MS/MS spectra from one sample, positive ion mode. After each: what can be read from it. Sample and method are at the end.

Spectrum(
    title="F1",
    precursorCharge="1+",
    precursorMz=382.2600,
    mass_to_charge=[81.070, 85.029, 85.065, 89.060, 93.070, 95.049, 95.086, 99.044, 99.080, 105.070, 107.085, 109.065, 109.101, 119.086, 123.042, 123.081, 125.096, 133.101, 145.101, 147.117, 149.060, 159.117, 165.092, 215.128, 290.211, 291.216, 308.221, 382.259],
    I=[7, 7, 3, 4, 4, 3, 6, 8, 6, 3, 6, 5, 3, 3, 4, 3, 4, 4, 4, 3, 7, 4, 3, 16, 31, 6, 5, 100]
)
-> Ion formula probably C21H36NO5+. Eluted at 2.6 min.
Peaks:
- 81.070 C6H9+
- 85.029 C4H5O2+
- 85.065 C5H9O+
- 93.070 C7H9+
- 95.049 C6H7O+
- 95.086 C7H11+
- 99.044 C5H7O2+
- 99.080 C6H11O+
- 105.070 C8H9+
- 107.085 C8H11+
- 109.065 C7H9O+
- 109.101 C8H13+
- 119.086 C9H11+
- 123.081 C8H11O+
- 125.096 C8H13O+
- 133.101 C10H13+
- 145.101 C11H13+
- 147.117 C11H15+
- 149.060 C9H9O2+
- 159.117 C12H15+
- 165.092 C10H13O2+
- 215.128 C11H19O4+
- 290.211 C18H28NO2+ (loss of C3H8O3)
- 308.221 C18H30NO3+ (loss of C3H6O2)
- 382.259 precursor

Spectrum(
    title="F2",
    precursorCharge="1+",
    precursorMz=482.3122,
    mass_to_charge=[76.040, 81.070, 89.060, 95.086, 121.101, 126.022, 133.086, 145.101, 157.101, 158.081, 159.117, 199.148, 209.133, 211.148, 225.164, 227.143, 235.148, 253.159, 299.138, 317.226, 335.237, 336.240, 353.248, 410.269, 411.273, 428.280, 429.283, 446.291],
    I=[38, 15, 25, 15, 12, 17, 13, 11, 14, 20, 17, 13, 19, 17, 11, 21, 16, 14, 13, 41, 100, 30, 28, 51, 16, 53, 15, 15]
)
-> Ion C26H44NO7+, likely [M+H]+ of C26H43NO7; structure open. Eluted at 2.6 min.
Peaks:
- 76.040 C2H6NO2+
- 81.070 C6H9+
- 95.086 C7H11+
- 121.101 C9H13+
- 145.101 C11H13+
- 157.101 C12H13+
- 158.081 C7H12NO3+
- 159.117 C12H15+
- 199.148 C15H19+
- 209.133 C16H17+
- 211.148 C16H19+
- 225.164 C17H21+
- 227.143 C16H19O+
- 235.148 C18H19+
- 253.159 C18H21O+
- 317.226 C24H29+
- 335.237 C24H31O+
- 353.248 C24H33O2+
- 410.269 C26H36NO3+ (loss of H8O4)
- 428.280 C26H38NO4+ (loss of 3 H2O)
- 446.291 C26H40NO5+ (loss of 2 H2O)

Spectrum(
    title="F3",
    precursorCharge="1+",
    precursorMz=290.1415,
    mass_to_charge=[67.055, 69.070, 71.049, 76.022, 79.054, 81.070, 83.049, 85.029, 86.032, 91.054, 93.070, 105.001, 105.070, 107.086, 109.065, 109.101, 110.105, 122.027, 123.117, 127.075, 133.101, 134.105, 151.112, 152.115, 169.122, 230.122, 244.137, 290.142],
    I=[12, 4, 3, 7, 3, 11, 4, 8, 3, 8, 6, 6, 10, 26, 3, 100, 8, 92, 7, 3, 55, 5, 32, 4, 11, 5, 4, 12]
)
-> Ion C13H24NO4S+, likely [M+H]+ of C13H23NO4S; structure open. Likely class: Carboxylic acids and derivatives. Eluted at 2.5 min.
Peaks:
- 67.055 C5H7+
- 69.070 C5H9+
- 76.022 C2H6NS+
- 81.070 C6H9+
- 85.029 C4H5O2+
- 91.054 C7H7+
- 93.070 C7H9+
- 105.001 C3H5O2S+
- 105.070 C8H9+
- 107.086 C8H11+
- 109.101 C8H13+
- 122.027 C3H8NO2S+
- 123.117 C9H15+
- 133.101 C10H13+
- 151.112 C10H15O+
- 169.122 C10H17O2+
- 230.122 C11H20NO2S+ (loss of C2H4O2)
- 290.142 precursor

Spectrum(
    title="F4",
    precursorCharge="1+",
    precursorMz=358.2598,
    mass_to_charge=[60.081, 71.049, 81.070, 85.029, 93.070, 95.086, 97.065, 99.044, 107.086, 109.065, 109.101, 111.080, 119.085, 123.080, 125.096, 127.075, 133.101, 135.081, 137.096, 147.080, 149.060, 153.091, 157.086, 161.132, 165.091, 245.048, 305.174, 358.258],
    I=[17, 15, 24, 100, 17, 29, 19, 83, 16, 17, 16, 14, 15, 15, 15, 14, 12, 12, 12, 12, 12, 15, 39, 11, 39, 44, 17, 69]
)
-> Lipid: CAR 12:1;O (C19H35NO5, [M+H]+). Eluted at 2.5 min.
Peaks:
- 60.081 C3H10N+
- 71.049 C4H7O+
- 81.070 C6H9+
- 85.029 C4H5O2+
- 93.070 C7H9+
- 95.086 C7H11+
- 97.065 C6H9O+
- 99.044 C5H7O2+
- 107.086 C8H11+
- 109.065 C7H9O+
- 109.101 C8H13+
- 111.080 C7H11O+
- 119.085 C9H11+
- 123.080 C8H11O+
- 125.096 C8H13O+
- 127.075 C7H11O2+
- 133.101 C10H13+
- 135.081 C9H11O+
- 137.096 C9H13O+
- 147.080 C10H11O+
- 149.060 C9H9O2+
- 153.091 C9H13O2+
- 157.086 C8H13O3+
- 161.132 C12H17+
- 165.091 C10H13O2+
- 358.258 precursor

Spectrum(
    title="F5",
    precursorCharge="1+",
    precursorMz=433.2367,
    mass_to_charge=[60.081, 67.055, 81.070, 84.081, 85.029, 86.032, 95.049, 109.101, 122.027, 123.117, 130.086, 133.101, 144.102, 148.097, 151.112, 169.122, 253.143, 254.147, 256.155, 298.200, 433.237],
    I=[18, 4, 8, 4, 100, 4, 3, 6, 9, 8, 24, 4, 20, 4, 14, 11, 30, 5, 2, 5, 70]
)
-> Ion C20H37N2O6S+, likely [M+H]+ of C20H36N2O6S; structure open. Eluted at 2.1 min.
Chance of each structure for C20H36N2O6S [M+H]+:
- CCCCCC=CC(CC(=O)OC(CC(=O)[O-])C[N+](C)(C)C)SCC(N)C(=O)O (in silico) (14%)
- CCCCCC=CC(CC(=O)OC(CCC(=O)[O-])[N+](C)(C)C)SCC(N)C(=O)O (in silico) (3%)
- something else (83%)
Peaks:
- 60.081 C3H10N+
- 81.070 C6H9+
- 85.029 C4H5O2+
- 109.101 C8H13+
- 122.027 C3H8NO2S+
- 123.117 C9H15+
- 130.086 C6H12NO2+
- 133.101 C10H13+
- 144.102 C7H14NO2+
- 148.097 C6H14NO3+
- 151.112 C10H15O+
- 169.122 C10H17O2+
- 253.143 C14H21O4+
- 298.200 C16H28NO4+
- 433.237 precursor

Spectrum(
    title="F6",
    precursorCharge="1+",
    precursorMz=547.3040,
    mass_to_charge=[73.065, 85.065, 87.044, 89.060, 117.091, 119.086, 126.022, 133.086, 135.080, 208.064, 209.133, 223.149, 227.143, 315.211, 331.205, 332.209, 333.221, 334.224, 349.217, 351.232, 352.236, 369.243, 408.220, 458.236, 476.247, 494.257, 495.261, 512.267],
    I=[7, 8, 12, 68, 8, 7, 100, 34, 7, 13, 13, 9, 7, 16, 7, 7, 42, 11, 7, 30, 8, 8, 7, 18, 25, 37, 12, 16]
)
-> Ion C26H47N2O8S+, likely [M+NH4]+ of C26H43NO8S; structure open. Likely class: Steroids and steroid derivatives. Eluted at 2.3 min.
Chance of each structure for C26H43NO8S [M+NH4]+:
- CC(C=CC(=O)NCCS(=O)(=O)O)C1CCC2C3C(O)C(O)C4CC(O)CCC4(C)C3CC(O)C12C (22%)
- something else (78%)
Peaks:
- 73.065 C4H9O+
- 85.065 C5H9O+
- 87.044 C4H7O2+
- 89.060 C4H9O2+
- 117.091 C6H13O2+
- 119.086 C9H11+
- 126.022 C2H8NO3S+
- 133.086 C6H13O3+
- 135.080 C9H11O+
- 208.064 C7H14NO4S+
- 227.143 C16H19O+
- 315.211 C16H31N2O2S+
- 331.205 C16H31N2O3S+
- 332.209 C16H30NO6+
- 458.236 C26H36NO4S+ (loss of H11NO4)
- 476.247 C26H38NO5S+ (loss of H9NO3)
- 494.257 C26H40NO6S+ (loss of 2 H2O + NH3)
- 512.267 C26H42NO7S+ (loss of H2O + NH3)

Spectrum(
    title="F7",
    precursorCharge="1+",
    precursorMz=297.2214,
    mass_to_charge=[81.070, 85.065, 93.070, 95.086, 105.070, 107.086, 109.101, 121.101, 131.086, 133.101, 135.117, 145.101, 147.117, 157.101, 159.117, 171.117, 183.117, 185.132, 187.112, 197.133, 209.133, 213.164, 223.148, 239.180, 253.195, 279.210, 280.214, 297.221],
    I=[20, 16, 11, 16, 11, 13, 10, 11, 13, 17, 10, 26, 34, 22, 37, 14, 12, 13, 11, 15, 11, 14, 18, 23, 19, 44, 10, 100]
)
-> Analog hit: pregnenolone | CC(=O)C1CCC2C3CC=C4CC(O)CCC4(C)C3CCC12C | [M+H-H2O]+ | delta -2.0157 | -H2. Ion formula C21H29O+. The scaffold is a hypothesis. Eluted at 2.6 min.
Peaks:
- 81.070 C6H9+
- 85.065 C5H9O+
- 93.070 C7H9+
- 95.086 C7H11+
- 105.070 C8H9+
- 107.086 C8H11+
- 109.101 C8H13+
- 121.101 C9H13+
- 131.086 C10H11+
- 133.101 C10H13+
- 135.117 C10H15+
- 145.101 C11H13+
- 147.117 C11H15+
- 157.101 C12H13+
- 159.117 C12H15+
- 171.117 C13H15+
- 183.117 C14H15+
- 185.132 C14H17+
- 187.112 C13H15O+
- 197.133 C15H17+
- 209.133 C16H17+ (loss of C5H12O)
- 213.164 C16H21+ (loss of C5H8O)
- 223.148 C17H19+ (loss of C4H10O)
- 239.180 C18H23+ (loss of C3H6O)
- 253.195 C19H25+ (loss of C2H4O)
- 279.210 C21H27+ (loss of H2O)
- 297.221 precursor

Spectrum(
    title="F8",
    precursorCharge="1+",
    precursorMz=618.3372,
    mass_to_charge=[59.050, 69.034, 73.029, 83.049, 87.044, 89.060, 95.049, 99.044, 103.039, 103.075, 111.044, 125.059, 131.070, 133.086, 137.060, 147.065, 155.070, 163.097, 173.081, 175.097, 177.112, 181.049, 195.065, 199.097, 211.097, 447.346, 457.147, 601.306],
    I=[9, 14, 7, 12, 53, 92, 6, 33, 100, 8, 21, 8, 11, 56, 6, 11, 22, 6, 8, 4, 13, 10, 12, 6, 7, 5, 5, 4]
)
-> Ion C26H52NO15+, likely [M+NH4]+ of C26H48O15; structure open. Likely class: Furofurans. Eluted at 2.1 min.
Peaks:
- 59.050 C3H7O+
- 69.034 C4H5O+
- 73.029 C3H5O2+
- 83.049 C5H7O+
- 87.044 C4H7O2+
- 89.060 C4H9O2+
- 95.049 C6H7O+
- 99.044 C5H7O2+
- 103.039 C4H7O3+
- 103.075 C5H11O2+
- 111.044 C6H7O2+
- 125.059 C7H9O2+
- 131.070 C6H11O3+
- 133.086 C6H13O3+
- 137.060 C8H9O2+
- 147.065 C6H11O4+
- 155.070 C8H11O3+
- 163.097 C7H15O4+
- 173.081 C8H13O4+
- 175.097 C8H15O4+
- 177.112 C8H17O4+
- 181.049 C9H9O4+
- 195.065 C10H11O4+
- 199.097 C10H15O4+
- 211.097 C11H15O4+
- 601.306 C26H49O15+ (loss of NH3)

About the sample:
Organism or sample type: Homo sapiens
Acquired on: Q Exactive
Method: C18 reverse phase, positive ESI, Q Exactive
Time: day 6
Extract: ethanol-water (9:1)
Material: feces
